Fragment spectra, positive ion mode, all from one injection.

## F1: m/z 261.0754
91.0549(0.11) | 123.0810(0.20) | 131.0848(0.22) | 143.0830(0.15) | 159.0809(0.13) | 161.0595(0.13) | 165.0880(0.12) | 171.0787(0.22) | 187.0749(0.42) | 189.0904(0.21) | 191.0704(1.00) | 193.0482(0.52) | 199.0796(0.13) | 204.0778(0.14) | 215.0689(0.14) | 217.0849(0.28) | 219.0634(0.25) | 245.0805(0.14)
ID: Composition C14H13O5+; not identified further. Observed at 190 s.

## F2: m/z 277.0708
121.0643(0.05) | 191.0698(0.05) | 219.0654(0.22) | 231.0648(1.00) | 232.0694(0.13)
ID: Composition C14H13O6+; not identified further. Observed at 202 s.

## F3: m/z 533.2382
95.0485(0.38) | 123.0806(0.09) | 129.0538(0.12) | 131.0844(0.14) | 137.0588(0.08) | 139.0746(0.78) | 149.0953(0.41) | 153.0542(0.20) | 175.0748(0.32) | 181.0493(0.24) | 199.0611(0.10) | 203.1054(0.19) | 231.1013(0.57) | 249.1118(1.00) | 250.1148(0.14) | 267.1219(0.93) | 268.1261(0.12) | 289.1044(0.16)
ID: Composition C28H37O10+; not identified further. Observed at 188 s.

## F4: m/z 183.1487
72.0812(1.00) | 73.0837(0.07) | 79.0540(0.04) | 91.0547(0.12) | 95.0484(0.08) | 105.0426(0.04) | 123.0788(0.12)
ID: Composition C10H19N2O+; not identified further. Observed at 193 s.

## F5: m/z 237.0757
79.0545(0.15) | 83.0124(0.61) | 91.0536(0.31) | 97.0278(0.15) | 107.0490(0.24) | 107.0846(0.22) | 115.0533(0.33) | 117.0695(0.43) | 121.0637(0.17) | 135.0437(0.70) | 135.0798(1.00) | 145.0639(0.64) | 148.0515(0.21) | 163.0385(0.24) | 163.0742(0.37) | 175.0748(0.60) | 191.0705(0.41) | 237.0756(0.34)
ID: Ion C12H13O5+, likely [M+H]+ of C12H12O5; structure open. Observed at 181 s.

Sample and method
Organism or sample type: Paraphoma fimeti
MS platform: impact HD
Preparation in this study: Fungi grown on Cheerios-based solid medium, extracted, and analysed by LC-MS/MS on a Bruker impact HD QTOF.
Material: fungal culture extract
Medium: Cheerios-based medium
Project: Metabolomic fungi samples grown on a Cheerios-based medium UPDATED
Keywords: Metabolomic, fungi, Microbes, Cheerios
MassIVE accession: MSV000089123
